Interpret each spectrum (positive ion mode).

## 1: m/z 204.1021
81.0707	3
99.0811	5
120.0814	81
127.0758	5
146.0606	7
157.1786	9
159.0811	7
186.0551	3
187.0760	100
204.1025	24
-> The ion is C12H14NO2+. Estimated probability 1.00. tR 14.2 min.
Annotated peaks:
- m/z 99.0811 C6H11O+ loss of C6H3NO
- m/z 120.0814 C8H10N+ loss of C4H4O2
- m/z 127.0758 C7H11O2+ loss of C5H3N
- m/z 146.0606 C9H8NO+ loss of C3H6O
- m/z 159.0811 C11H11O+ loss of CH3NO
- m/z 187.0760 C12H11O2+ loss of NH3
- m/z 204.1025 C12H14NO2+ precursor

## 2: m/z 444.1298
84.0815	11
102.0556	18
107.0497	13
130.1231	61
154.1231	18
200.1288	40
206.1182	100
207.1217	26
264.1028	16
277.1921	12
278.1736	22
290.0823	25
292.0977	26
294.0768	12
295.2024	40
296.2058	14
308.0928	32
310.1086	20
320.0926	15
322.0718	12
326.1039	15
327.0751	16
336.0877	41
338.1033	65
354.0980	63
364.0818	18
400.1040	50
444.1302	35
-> The ion is C22H22NO9+. Estimated probability 0.99. tR 13.6 min.
Annotated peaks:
- m/z 84.0815 C5H10N+
- m/z 102.0556 C4H8NO2+
- m/z 107.0497 C7H7O+
- m/z 206.1182 C12H16NO2+
- m/z 264.1028 C17H14NO2+ loss of C5H8O7
- m/z 290.0823 C18H12NO3+ loss of C4H10O6
- m/z 292.0977 C18H14NO3+ loss of C4H8O6
- m/z 294.0768 C17H12NO4+ loss of C5H10O5
- m/z 308.0928 C18H14NO4+ loss of C4H8O5
- m/z 310.1086 C18H16NO4+ loss of C4H6O5
- m/z 320.0926 C19H14NO4+ loss of C3H8O5
- m/z 322.0718 C18H12NO5+ loss of C4H10O4
- m/z 326.1039 C18H16NO5+ loss of C4H6O4
- m/z 327.0751 C17H13NO6+•
- m/z 336.0877 C19H14NO5+ loss of C3H8O4
- m/z 338.1033 C19H16NO5+ loss of C3H6O4
- m/z 354.0980 C19H16NO6+ loss of C3H6O3
- m/z 364.0818 C17H16O9+•
- m/z 400.1040 C20H18NO8+ loss of C2H4O
- m/z 444.1302 C22H22NO9+ precursor

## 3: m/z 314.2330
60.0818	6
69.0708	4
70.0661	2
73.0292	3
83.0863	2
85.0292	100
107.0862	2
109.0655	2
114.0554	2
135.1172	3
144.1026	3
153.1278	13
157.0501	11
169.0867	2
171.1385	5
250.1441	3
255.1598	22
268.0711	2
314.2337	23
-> CAR 10:1, C17H31NO4, [M+H]+; acylcarnitine by its class-specific fragments. tR 13.9 min.
Annotated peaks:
- m/z 60.0818 C3H10N+
- m/z 85.0292 C4H5O2+
- m/z 153.1278 C10H17O+ loss of C7H15NO3
- m/z 157.0501 C7H9O4+ loss of C10H23N
- m/z 171.1385 C10H19O2+ loss of C7H13NO2
- m/z 255.1598 C14H23O4+ loss of C3H9N
- m/z 314.2337 C17H32NO4+ precursor

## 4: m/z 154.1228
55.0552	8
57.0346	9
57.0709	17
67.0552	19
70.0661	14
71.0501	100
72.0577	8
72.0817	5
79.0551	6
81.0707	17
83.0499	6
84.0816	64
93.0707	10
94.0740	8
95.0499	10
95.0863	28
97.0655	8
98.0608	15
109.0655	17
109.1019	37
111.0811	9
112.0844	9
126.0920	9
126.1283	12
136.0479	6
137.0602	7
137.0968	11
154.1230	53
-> The ion is C9H16NO+. Estimated probability 0.99. May be an in-source fragment of scan 2. tR 13.6 min.
Annotated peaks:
- m/z 55.0552 C4H7+ loss of C5H9NO
- m/z 57.0346 C3H5O+ loss of C6H11N
- m/z 57.0709 C4H9+ loss of C5H7NO
- m/z 67.0552 C5H7+ loss of C4H9NO
- m/z 70.0661 C4H8N+ loss of C5H8O
- m/z 71.0501 C4H7O+ loss of C5H9N
- m/z 72.0817 C4H10N+ loss of C5H6O
- m/z 79.0551 C6H7+ loss of C3H9NO
- m/z 81.0707 C6H9+ loss of C3H7NO
- m/z 83.0499 C5H7O+ loss of C4H9N
- m/z 84.0816 C5H10N+ loss of C4H6O
- m/z 93.0707 C7H9+ loss of C2H7NO
- m/z 95.0499 C6H7O+ loss of C3H9N
- m/z 95.0863 C7H11+ loss of C2H5NO
- m/z 97.0655 C6H9O+ loss of C3H7N
- m/z 98.0608 C5H8NO+ loss of C4H8
- m/z 109.0655 C7H9O+ loss of C2H7N
- m/z 109.1019 C8H13+ loss of CH3NO
- m/z 111.0811 C7H11O+ loss of C2H5N
- m/z 126.0920 C7H12NO+ loss of C2H4
- m/z 126.1283 C8H16N+ loss of CO
- m/z 137.0968 C9H13O+ loss of NH3
- m/z 154.1230 C9H16NO+ precursor

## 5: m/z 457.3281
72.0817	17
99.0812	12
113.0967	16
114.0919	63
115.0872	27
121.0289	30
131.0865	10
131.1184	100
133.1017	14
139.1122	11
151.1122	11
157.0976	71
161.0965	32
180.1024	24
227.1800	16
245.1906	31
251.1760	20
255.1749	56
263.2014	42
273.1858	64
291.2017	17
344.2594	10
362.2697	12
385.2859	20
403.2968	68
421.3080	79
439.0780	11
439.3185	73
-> Likely formula C24H44N2O6 ([M+H]+, ion C24H45N2O6+). Estimated probability 0.85. tR 14.1 min.
Annotated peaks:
- m/z 72.0817 C4H10N+
- m/z 99.0812 C6H11O+
- m/z 113.0967 C7H13O+
- m/z 114.0919 C6H12NO+
- m/z 115.0872 C5H11N2O+
- m/z 121.0289 C7H5O2+
- m/z 131.0865 C10H11+
- m/z 131.1184 C6H15N2O+
- m/z 133.1017 C10H13+
- m/z 139.1122 C9H15O+
- m/z 151.1122 C10H15O+
- m/z 157.0976 C7H13N2O2+
- m/z 161.0965 C11H13O+
- m/z 180.1024 C10H14NO2+
- m/z 227.1800 C17H23+
- m/z 245.1906 C17H25O+
- m/z 251.1760 C14H23N2O2+
- m/z 263.2014 C17H27O2+ loss of C7H18N2O4
- m/z 344.2594 C22H34NO2+ loss of C2H11NO4
- m/z 362.2697 C22H36NO3+ loss of C2H9NO3
- m/z 385.2859 C24H37N2O2+ loss of H8O4
- m/z 403.2968 C24H39N2O3+ loss of 3 H2O
- m/z 421.3080 C24H41N2O4+ loss of 2 H2O
- m/z 439.3185 C24H43N2O5+ loss of H2O

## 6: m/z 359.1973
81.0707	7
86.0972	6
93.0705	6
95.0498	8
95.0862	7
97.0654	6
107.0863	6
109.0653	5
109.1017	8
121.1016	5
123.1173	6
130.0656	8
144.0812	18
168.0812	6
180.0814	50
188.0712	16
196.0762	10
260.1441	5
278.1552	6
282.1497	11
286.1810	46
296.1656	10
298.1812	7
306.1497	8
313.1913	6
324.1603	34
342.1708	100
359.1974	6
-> Likely formula C20H26N2O4 ([M+H]+, ion C20H27N2O4+). Estimated probability 0.70. tR 13.7 min.
Annotated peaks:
- m/z 81.0707 C6H9+
- m/z 86.0972 C5H12N+
- m/z 93.0705 C7H9+
- m/z 95.0498 C6H7O+
- m/z 95.0862 C7H11+
- m/z 97.0654 C6H9O+
- m/z 107.0863 C8H11+
- m/z 109.0653 C7H9O+
- m/z 109.1017 C8H13+
- m/z 121.1016 C9H13+
- m/z 123.1173 C9H15+
- m/z 130.0656 C9H8N+
- m/z 144.0812 C10H10N+
- m/z 168.0812 C12H10N+ loss of C8H17NO4
- m/z 180.0814 C13H10N+ loss of C7H17NO4
- m/z 188.0712 C11H10NO2+ loss of C9H17NO2
- m/z 196.0762 C13H10NO+ loss of C7H17NO3
- m/z 260.1441 C19H18N+ loss of CH9NO4
- m/z 278.1552 C19H20NO+ loss of CH7NO3
- m/z 282.1497 C18H20NO2+ loss of C2H7NO2
- m/z 286.1810 C18H24NO2+ loss of C2H3NO2
- m/z 296.1656 C19H22NO2+ loss of CH5NO2
- m/z 298.1812 C19H24NO2+ loss of CH3NO2
- m/z 306.1497 C20H20NO2+ loss of 2 H2O + NH3
- m/z 324.1603 C20H22NO3+ loss of H2O + NH3
- m/z 342.1708 C20H24NO4+ loss of NH3
- m/z 359.1974 C20H27N2O4+ precursor

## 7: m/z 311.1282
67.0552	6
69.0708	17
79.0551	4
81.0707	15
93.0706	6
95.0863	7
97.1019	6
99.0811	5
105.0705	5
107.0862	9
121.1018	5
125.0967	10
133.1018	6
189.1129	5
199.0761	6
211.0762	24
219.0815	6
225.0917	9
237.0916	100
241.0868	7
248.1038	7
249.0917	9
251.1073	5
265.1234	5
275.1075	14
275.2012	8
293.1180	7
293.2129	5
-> The ion is C19H19O4+. Estimated probability 0.99. tR 13.7 min.
Annotated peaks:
- m/z 67.0552 C5H7+
- m/z 69.0708 C5H9+
- m/z 79.0551 C6H7+
- m/z 81.0707 C6H9+
- m/z 93.0706 C7H9+
- m/z 95.0863 C7H11+
- m/z 97.1019 C7H13+
- m/z 99.0811 C6H11O+
- m/z 105.0705 C8H9+
- m/z 107.0862 C8H11+
- m/z 121.1018 C9H13+ loss of C10H6O4
- m/z 125.0967 C8H13O+ loss of C11H6O3
- m/z 133.1018 C10H13+ loss of C9H6O4
- m/z 199.0761 C13H11O2+ loss of C6H8O2
- m/z 211.0762 C14H11O2+ loss of C5H8O2
- m/z 219.0815 C16H11O+ loss of C3H8O3
- m/z 225.0917 C15H13O2+ loss of C4H6O2
- m/z 237.0916 C16H13O2+ loss of C3H6O2
- m/z 241.0868 C15H13O3+ loss of C4H6O
- m/z 249.0917 C17H13O2+ loss of C2H6O2
- m/z 251.1073 C17H15O2+ loss of C2H4O2
- m/z 265.1234 C18H17O2+ loss of CH2O2
- m/z 275.1075 C19H15O2+ loss of 2 H2O
- m/z 293.1180 C19H17O3+ loss of H2O

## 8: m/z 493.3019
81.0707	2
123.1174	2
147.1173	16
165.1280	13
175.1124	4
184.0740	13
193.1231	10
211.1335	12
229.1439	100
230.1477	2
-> The ion is C24H45O10+. Estimated probability 0.96. tR 13.8 min.
Annotated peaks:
- m/z 147.1173 C11H15+
- m/z 165.1280 C11H17O+
- m/z 175.1124 C12H15O+
- m/z 184.0740 C9H12O4+•
- m/z 193.1231 C12H17O2+
- m/z 211.1335 C12H19O3+
- m/z 229.1439 C12H21O4+

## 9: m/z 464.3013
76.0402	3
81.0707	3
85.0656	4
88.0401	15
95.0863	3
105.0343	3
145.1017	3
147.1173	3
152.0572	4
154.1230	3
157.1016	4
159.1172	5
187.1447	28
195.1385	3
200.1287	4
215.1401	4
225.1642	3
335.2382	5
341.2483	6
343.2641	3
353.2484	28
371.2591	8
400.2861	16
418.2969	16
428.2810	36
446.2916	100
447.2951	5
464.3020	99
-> The ion is C26H42NO6+. Likely class: Steroids and steroid derivatives. Estimated probability 0.99. tR 14.2 min.
Annotated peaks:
- m/z 85.0656 C5H9O+
- m/z 88.0401 C3H6NO2+
- m/z 152.0572 C4H10NO5+
- m/z 159.1172 C12H15+
- m/z 200.1287 C10H18NO3+
- m/z 335.2382 C24H31O+ loss of C2H11NO5
- m/z 341.2483 C23H33O2+ loss of C3H9NO4
- m/z 353.2484 C24H33O2+ loss of C2H9NO4
- m/z 371.2591 C24H35O3+ loss of C2H7NO3
- m/z 400.2861 C25H38NO3+ loss of CH2O2 + H2O
- m/z 418.2969 C25H40NO4+ loss of CH2O2
- m/z 428.2810 C26H38NO4+ loss of 2 H2O
- m/z 446.2916 C26H40NO5+ loss of H2O
- m/z 464.3020 C26H42NO6+ precursor

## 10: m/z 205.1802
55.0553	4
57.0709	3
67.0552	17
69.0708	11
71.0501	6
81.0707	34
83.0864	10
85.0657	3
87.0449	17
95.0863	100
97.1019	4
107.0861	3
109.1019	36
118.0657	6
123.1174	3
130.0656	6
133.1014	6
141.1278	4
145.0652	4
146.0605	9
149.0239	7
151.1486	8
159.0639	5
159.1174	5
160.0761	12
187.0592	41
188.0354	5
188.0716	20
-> Likely formula C11H24O3 ([M+H]+, ion C11H25O3+). Likely class: Fatty Acyls. Estimated probability 0.96. tR 13.8 min.
Annotated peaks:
- m/z 67.0552 C5H7+ loss of C6H18O3
- m/z 69.0708 C5H9+ loss of C6H16O3
- m/z 71.0501 C4H7O+ loss of C7H18O2
- m/z 81.0707 C6H9+ loss of C5H16O3
- m/z 83.0864 C6H11+ loss of C5H14O3
- m/z 87.0449 C4H7O2+ loss of C7H18O
- m/z 95.0863 C7H11+ loss of C4H14O3
- m/z 109.1019 C8H13+ loss of C3H12O3
- m/z 141.1278 C9H17O+ loss of C2H8O2
- m/z 151.1486 C11H19+ loss of 3 H2O

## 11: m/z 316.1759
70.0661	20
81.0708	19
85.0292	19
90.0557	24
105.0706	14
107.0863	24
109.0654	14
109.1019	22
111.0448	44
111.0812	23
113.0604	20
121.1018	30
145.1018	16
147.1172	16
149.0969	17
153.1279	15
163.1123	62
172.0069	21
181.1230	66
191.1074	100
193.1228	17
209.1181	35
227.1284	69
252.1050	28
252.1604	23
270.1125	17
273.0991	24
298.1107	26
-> Likely formula C15H25NO6 ([M+H]+, ion C15H26NO6+). Likely class: Carboxylic acids and derivatives. Estimated probability 0.91. tR 13.9 min.
Annotated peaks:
- m/z 70.0661 C4H8N+
- m/z 81.0708 C6H9+
- m/z 85.0292 C4H5O2+
- m/z 90.0557 C3H8NO2+
- m/z 105.0706 C8H9+
- m/z 107.0863 C8H11+
- m/z 109.0654 C7H9O+
- m/z 109.1019 C8H13+
- m/z 111.0448 C6H7O2+
- m/z 111.0812 C7H11O+
- m/z 113.0604 C6H9O2+
- m/z 121.1018 C9H13+ loss of C6H13NO6
- m/z 145.1018 C11H13+ loss of C4H13NO6
- m/z 147.1172 C11H15+ loss of C4H11NO6
- m/z 149.0969 C10H13O+ loss of C5H13NO5
- m/z 153.1279 C10H17O+ loss of C5H9NO5
- m/z 163.1123 C11H15O+ loss of C4H11NO5
- m/z 181.1230 C11H17O2+ loss of C4H9NO4
- m/z 191.1074 C12H15O2+ loss of C3H11NO4
- m/z 193.1228 C12H17O2+ loss of C3H9NO4
- m/z 209.1181 C12H17O3+ loss of C3H9NO3
- m/z 227.1284 C12H19O4+ loss of C3H7NO2
- m/z 252.1604 C14H22NO3+ loss of CH2O2 + H2O

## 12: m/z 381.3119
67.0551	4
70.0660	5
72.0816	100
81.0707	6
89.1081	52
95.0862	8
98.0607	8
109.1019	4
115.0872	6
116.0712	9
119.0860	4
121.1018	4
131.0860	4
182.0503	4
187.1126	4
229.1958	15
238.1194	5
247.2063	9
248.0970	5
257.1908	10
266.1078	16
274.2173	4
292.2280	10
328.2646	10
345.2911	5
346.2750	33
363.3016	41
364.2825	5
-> Likely formula C22H40N2O3 ([M+H]+, ion C22H41N2O3+). Estimated probability 0.80. tR 13.6 min.
Annotated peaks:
- m/z 70.0660 C4H8N+
- m/z 72.0816 C4H10N+
- m/z 81.0707 C6H9+
- m/z 89.1081 C4H13N2+
- m/z 95.0862 C7H11+
- m/z 98.0607 C5H8NO+
- m/z 109.1019 C8H13+
- m/z 115.0872 C5H11N2O+
- m/z 116.0712 C5H10NO2+
- m/z 119.0860 C9H11+
- m/z 247.2063 C17H27O+ loss of C5H14N2O2
- m/z 292.2280 C18H30NO2+ loss of C4H11NO
- m/z 328.2646 C22H34NO+ loss of 2 H2O + NH3
- m/z 345.2911 C22H37N2O+ loss of 2 H2O
- m/z 346.2750 C22H36NO2+ loss of H2O + NH3
- m/z 363.3016 C22H39N2O2+ loss of H2O
Candidates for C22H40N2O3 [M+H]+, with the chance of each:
- CCCCCC(O)C=CC1CCC(=O)C1CCCCC(=O)NCCCCN (in silico), p=0.11
- none of these, p=0.89

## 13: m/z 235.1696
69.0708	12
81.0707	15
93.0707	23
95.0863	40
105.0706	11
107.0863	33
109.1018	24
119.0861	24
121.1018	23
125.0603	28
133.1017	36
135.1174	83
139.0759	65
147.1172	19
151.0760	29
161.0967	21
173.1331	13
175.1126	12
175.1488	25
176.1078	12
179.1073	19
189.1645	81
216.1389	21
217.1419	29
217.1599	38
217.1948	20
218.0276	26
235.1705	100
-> Likely formula C15H22O2 ([M+H]+, ion C15H23O2+). Estimated probability 0.94. tR 13.7 min.
Annotated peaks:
- m/z 69.0708 C5H9+ loss of C10H14O2
- m/z 81.0707 C6H9+ loss of C9H14O2
- m/z 93.0707 C7H9+ loss of C8H14O2
- m/z 95.0863 C7H11+ loss of C8H12O2
- m/z 105.0706 C8H9+ loss of C7H14O2
- m/z 107.0863 C8H11+ loss of C7H12O2
- m/z 109.1018 C8H13+ loss of C7H10O2
- m/z 119.0861 C9H11+ loss of C6H12O2
- m/z 121.1018 C9H13+ loss of C6H10O2
- m/z 125.0603 C7H9O2+ loss of C8H14
- m/z 133.1017 C10H13+ loss of C5H10O2
- m/z 135.1174 C10H15+ loss of C5H8O2
- m/z 139.0759 C8H11O2+ loss of C7H12
- m/z 147.1172 C11H15+ loss of C4H8O2
- m/z 151.0760 C9H11O2+ loss of C6H12
- m/z 161.0967 C11H13O+ loss of C4H10O
- m/z 173.1331 C13H17+ loss of C2H6O2
- m/z 175.1126 C12H15O+ loss of C3H8O
- m/z 175.1488 C13H19+ loss of C2H4O2
- m/z 179.1073 C11H15O2+ loss of C4H8
- m/z 189.1645 C14H21+ loss of CH2O2
- m/z 217.1599 C15H21O+ loss of H2O
- m/z 235.1705 C15H23O2+ precursor

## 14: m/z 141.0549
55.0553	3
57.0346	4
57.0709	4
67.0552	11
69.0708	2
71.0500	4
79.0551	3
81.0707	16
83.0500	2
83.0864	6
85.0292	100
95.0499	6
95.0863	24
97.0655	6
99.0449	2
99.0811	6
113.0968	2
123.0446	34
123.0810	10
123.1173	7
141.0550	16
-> The ion is C7H9O3+. Estimated probability 1.00. tR 14.3 min.
Annotated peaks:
- m/z 67.0552 C5H7+ loss of C2H2O3
- m/z 71.0500 C4H7O+ loss of C3H2O2
- m/z 85.0292 C4H5O2+ loss of C3H4O
- m/z 95.0499 C6H7O+ loss of CH2O2
- m/z 97.0655 C6H9O+ loss of CO2
- m/z 123.0446 C7H7O2+ loss of H2O
- m/z 141.0550 C7H9O3+ precursor

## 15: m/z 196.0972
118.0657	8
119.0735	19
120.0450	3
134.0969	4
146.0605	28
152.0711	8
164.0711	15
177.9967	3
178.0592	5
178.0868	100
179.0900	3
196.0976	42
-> Likely formula C10H13NO3 ([M+H]+, ion C10H14NO3+). Estimated probability 0.94. tR 14.1 min.
Annotated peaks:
- m/z 118.0657 C8H8N+ loss of C2H6O3
- m/z 119.0735 C8H9N+•
- m/z 134.0969 C9H12N+ loss of CH2O3
- m/z 146.0605 C9H8NO+ loss of CH6O2
- m/z 152.0711 C8H10NO2+ loss of C2H4O
- m/z 164.0711 C9H10NO2+ loss of CH4O
- m/z 178.0868 C10H12NO2+ loss of H2O
- m/z 196.0976 C10H14NO3+ precursor

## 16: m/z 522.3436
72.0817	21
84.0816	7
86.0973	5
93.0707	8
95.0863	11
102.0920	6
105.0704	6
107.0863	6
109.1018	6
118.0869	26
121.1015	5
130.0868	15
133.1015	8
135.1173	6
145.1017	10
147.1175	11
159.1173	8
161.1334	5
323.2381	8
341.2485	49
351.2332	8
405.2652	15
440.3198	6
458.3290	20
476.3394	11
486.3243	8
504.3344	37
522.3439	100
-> The ion is C29H48NO7+. Estimated probability 0.99. tR 14.3 min.
Annotated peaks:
- m/z 72.0817 C4H10N+
- m/z 84.0816 C5H10N+
- m/z 86.0973 C5H12N+
- m/z 93.0707 C7H9+
- m/z 95.0863 C7H11+
- m/z 102.0920 C5H12NO+
- m/z 105.0704 C8H9+
- m/z 107.0863 C8H11+
- m/z 109.1018 C8H13+
- m/z 118.0869 C5H12NO2+
- m/z 121.1015 C9H13+
- m/z 130.0868 C6H12NO2+
- m/z 133.1015 C10H13+
- m/z 135.1173 C10H15+
- m/z 145.1017 C11H13+
- m/z 147.1175 C11H15+
- m/z 159.1173 C12H15+
- m/z 161.1334 C12H17+
- m/z 341.2485 C23H33O2+ loss of C6H15NO5
- m/z 405.2652 C24H37O5+ loss of C5H11NO2
- m/z 440.3198 C28H42NO3+ loss of CH6O4
- m/z 458.3290 C28H44NO4+ loss of CH2O2 + H2O
- m/z 476.3394 C28H46NO5+ loss of CH2O2
- m/z 486.3243 C29H44NO5+ loss of 2 H2O
- m/z 504.3344 C29H46NO6+ loss of H2O
- m/z 522.3439 C29H48NO7+ precursor

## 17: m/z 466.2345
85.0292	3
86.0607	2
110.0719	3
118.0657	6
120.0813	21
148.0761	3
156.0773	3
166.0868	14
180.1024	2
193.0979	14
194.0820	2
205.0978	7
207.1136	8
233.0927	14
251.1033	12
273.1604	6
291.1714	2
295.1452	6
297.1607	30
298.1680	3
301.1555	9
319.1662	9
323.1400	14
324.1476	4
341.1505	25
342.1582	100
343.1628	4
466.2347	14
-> Ion C26H32N3O5+; neutral C26H31N3O5, RDBE 13; structure open. tR 13.7 min.
Annotated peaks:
- m/z 118.0657 C8H8N+
- m/z 120.0813 C8H10N+
- m/z 166.0868 C9H12NO2+
- m/z 193.0979 C10H13N2O2+
- m/z 205.0978 C11H13N2O2+
- m/z 207.1136 C11H15N2O2+
- m/z 233.0927 C12H13N2O3+
- m/z 251.1033 C12H15N2O4+
- m/z 273.1604 C16H21N2O2+ loss of C10H11NO3
- m/z 295.1452 C18H19N2O2+ loss of C8H13NO3
- m/z 297.1607 C18H21N2O2+ loss of C8H11NO3
- m/z 301.1555 C17H21N2O3+ loss of C9H11NO2
- m/z 319.1662 C17H23N2O4+ loss of C9H9NO
- m/z 323.1400 C19H19N2O3+ loss of C7H13NO2
- m/z 341.1505 C19H21N2O4+ loss of C7H11NO
- m/z 342.1582 C19H22N2O4+•
- m/z 466.2347 C26H32N3O5+ precursor

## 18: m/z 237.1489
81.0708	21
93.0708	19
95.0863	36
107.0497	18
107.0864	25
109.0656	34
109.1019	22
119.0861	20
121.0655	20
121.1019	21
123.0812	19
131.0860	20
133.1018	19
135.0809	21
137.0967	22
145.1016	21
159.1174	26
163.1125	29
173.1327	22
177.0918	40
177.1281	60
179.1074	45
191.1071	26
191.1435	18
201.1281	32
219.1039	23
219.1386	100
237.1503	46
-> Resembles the [M+H-H2O]+ spectrum of Walleminone (C=C1CC(O)C(O)C(C)C(=O)CC2C1CC2(C)C, m/z 235.1693); the precursor differs by +O -CH2. Ion formula C14H21O3+. Treat the relationship as a lead only. tR 13.9 min.
Annotated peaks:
- m/z 81.0708 C6H9+ loss of C8H12O3
- m/z 93.0708 C7H9+ loss of C7H12O3
- m/z 95.0863 C7H11+ loss of C7H10O3
- m/z 107.0497 C7H7O+ loss of C7H14O2
- m/z 107.0864 C8H11+ loss of C6H10O3
- m/z 109.0656 C7H9O+ loss of C7H12O2
- m/z 109.1019 C8H13+ loss of C6H8O3
- m/z 119.0861 C9H11+ loss of C5H10O3
- m/z 121.0655 C8H9O+ loss of C6H12O2
- m/z 121.1019 C9H13+ loss of C5H8O3
- m/z 123.0812 C8H11O+ loss of C6H10O2
- m/z 131.0860 C10H11+ loss of C4H10O3
- m/z 133.1018 C10H13+ loss of C4H8O3
- m/z 135.0809 C9H11O+ loss of C5H10O2
- m/z 137.0967 C9H13O+ loss of C5H8O2
- m/z 145.1016 C11H13+ loss of C3H8O3
- m/z 159.1174 C12H15+ loss of C2H6O3
- m/z 163.1125 C11H15O+ loss of C3H6O2
- m/z 173.1327 C13H17+ loss of CH2O2 + H2O
- m/z 177.0918 C11H13O2+ loss of C3H8O
- m/z 177.1281 C12H17O+ loss of C2H4O2
- m/z 179.1074 C11H15O2+ loss of C3H6O
- m/z 191.1435 C13H19O+ loss of CH2O2
- m/z 201.1281 C14H17O+ loss of 2 H2O
- m/z 219.1386 C14H19O2+ loss of H2O
- m/z 237.1503 C14H21O3+ precursor

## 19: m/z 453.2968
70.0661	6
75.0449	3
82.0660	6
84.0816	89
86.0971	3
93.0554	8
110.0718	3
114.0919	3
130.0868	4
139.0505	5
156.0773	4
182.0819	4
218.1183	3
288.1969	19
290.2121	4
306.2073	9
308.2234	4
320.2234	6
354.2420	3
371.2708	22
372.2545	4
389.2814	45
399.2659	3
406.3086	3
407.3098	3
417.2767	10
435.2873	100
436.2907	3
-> Likely formula C24H40N2O6 ([M+H]+, ion C24H41N2O6+). Estimated probability 0.84. tR 13.8 min.
Annotated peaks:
- m/z 70.0661 C4H8N+
- m/z 82.0660 C5H8N+
- m/z 84.0816 C5H10N+
- m/z 93.0554 C3H9O3+
- m/z 139.0505 C6H7N2O2+
- m/z 288.1969 C18H26NO2+ loss of C6H15NO4
- m/z 290.2121 C18H28NO2+ loss of C6H13NO4
- m/z 306.2073 C18H28NO3+ loss of C6H13NO3
- m/z 308.2234 C18H30NO3+ loss of C6H11NO3
- m/z 320.2234 C19H30NO3+ loss of C5H11NO3
- m/z 371.2708 C23H35N2O2+ loss of CH6O4
- m/z 389.2814 C23H37N2O3+ loss of CH2O2 + H2O
- m/z 417.2767 C24H37N2O4+ loss of 2 H2O
- m/z 435.2873 C24H39N2O5+ loss of H2O

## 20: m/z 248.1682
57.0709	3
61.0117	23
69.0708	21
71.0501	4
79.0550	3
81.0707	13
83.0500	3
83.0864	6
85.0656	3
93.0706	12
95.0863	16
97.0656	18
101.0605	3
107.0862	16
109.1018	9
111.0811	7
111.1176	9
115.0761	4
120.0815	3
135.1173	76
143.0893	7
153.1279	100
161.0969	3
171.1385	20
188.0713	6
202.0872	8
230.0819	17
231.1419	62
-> The ion is C12H26NO2S+. Estimated probability 0.98. tR 13.7 min.
Annotated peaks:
- m/z 61.0117 C2H5S+ loss of C10H21NO2
- m/z 69.0708 C5H9+ loss of C7H17NO2S
- m/z 71.0501 C4H7O+ loss of C8H19NOS
- m/z 81.0707 C6H9+ loss of C6H17NO2S
- m/z 83.0864 C6H11+ loss of C6H15NO2S
- m/z 93.0706 C7H9+ loss of C5H17NO2S
- m/z 95.0863 C7H11+ loss of C5H15NO2S
- m/z 97.0656 C6H9O+ loss of C6H17NOS
- m/z 107.0862 C8H11+ loss of C4H15NO2S
- m/z 109.1018 C8H13+ loss of C4H13NO2S
- m/z 111.0811 C7H11O+ loss of C5H15NOS
- m/z 111.1176 C8H15+ loss of C4H11NO2S
- m/z 115.0761 C6H11O2+ loss of C6H15NS
- m/z 135.1173 C10H15+ loss of C2H11NO2S
- m/z 143.0893 C8H15S+ loss of C4H11NO2
- m/z 153.1279 C10H17O+ loss of C2H9NOS
- m/z 171.1385 C10H19O2+ loss of C2H7NS
- m/z 231.1419 C12H23O2S+ loss of NH3

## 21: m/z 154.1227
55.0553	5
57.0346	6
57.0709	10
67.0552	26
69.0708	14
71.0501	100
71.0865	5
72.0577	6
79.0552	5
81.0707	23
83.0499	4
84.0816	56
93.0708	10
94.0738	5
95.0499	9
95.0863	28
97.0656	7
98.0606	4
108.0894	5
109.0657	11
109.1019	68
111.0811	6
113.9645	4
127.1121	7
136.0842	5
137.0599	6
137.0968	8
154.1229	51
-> The ion is C9H16NO+. Estimated probability 0.99. tR 14.1 min.
Annotated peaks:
- m/z 55.0553 C4H7+ loss of C5H9NO
- m/z 57.0346 C3H5O+ loss of C6H11N
- m/z 57.0709 C4H9+ loss of C5H7NO
- m/z 67.0552 C5H7+ loss of C4H9NO
- m/z 69.0708 C5H9+ loss of C4H7NO
- m/z 71.0501 C4H7O+ loss of C5H9N
- m/z 71.0865 C5H11+ loss of C4H5NO
- m/z 79.0552 C6H7+ loss of C3H9NO
- m/z 81.0707 C6H9+ loss of C3H7NO
- m/z 83.0499 C5H7O+ loss of C4H9N
- m/z 84.0816 C5H10N+ loss of C4H6O
- m/z 93.0708 C7H9+ loss of C2H7NO
- m/z 95.0499 C6H7O+ loss of C3H9N
- m/z 95.0863 C7H11+ loss of C2H5NO
- m/z 97.0656 C6H9O+ loss of C3H7N
- m/z 109.0657 C7H9O+ loss of C2H7N
- m/z 109.1019 C8H13+ loss of CH3NO
- m/z 111.0811 C7H11O+ loss of C2H5N
- m/z 127.1121 C8H15O+ loss of HCN
- m/z 137.0968 C9H13O+ loss of NH3
- m/z 154.1229 C9H16NO+ precursor

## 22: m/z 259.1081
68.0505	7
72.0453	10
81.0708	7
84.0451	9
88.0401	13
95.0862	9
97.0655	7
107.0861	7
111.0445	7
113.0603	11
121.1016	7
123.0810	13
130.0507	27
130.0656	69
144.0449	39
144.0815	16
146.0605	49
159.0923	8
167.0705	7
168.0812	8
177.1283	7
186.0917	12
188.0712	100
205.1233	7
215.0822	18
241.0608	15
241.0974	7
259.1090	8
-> Likely formula C14H14N2O3 ([M+H]+, ion C14H15N2O3+). Estimated probability 0.84. tR 13.8 min.
Annotated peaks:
- m/z 68.0505 C4H6N+ loss of C10H9NO3
- m/z 72.0453 C3H6NO+ loss of C11H9NO2
- m/z 81.0708 C6H9+ loss of C8H6N2O3
- m/z 84.0451 C4H6NO+ loss of C10H9NO2
- m/z 88.0401 C3H6NO2+ loss of C11H9NO
- m/z 95.0862 C7H11+ loss of C7H4N2O3
- m/z 97.0655 C6H9O+ loss of C8H6N2O2
- m/z 107.0861 C8H11+ loss of C6H4N2O3
- m/z 111.0445 C6H7O2+ loss of C8H8N2O
- m/z 113.0603 C6H9O2+ loss of C8H6N2O
- m/z 123.0810 C8H11O+ loss of C6H4N2O2
- m/z 130.0507 C5H8NO3+ loss of C9H7N
- m/z 130.0656 C9H8N+ loss of C5H7NO3
- m/z 144.0449 C9H6NO+ loss of C5H9NO2
- m/z 144.0815 C10H10N+ loss of C4H5NO3
- m/z 146.0605 C9H8NO+ loss of C5H7NO2
- m/z 159.0923 C10H11N2+ loss of C4H4O3
- m/z 167.0705 C9H11O3+ loss of C5H4N2
- m/z 168.0812 C12H10N+ loss of C2H5NO3
- m/z 186.0917 C12H12NO+ loss of C2H3NO2
- m/z 188.0712 C11H10NO2+ loss of C3H5NO
- m/z 215.0822 C12H11N2O2+ loss of C2H4O
- m/z 259.1090 C14H15N2O3+ precursor

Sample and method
Species: Mus musculus
Mass spectrometer: Q-Exactive
Study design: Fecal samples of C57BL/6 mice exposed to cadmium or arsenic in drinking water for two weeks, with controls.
Run details: time: 2 weeks exposure; method: nanoLC Q-Exactive positive DDA; material: feces; strain: C57BL/6; medium: drinking water
Data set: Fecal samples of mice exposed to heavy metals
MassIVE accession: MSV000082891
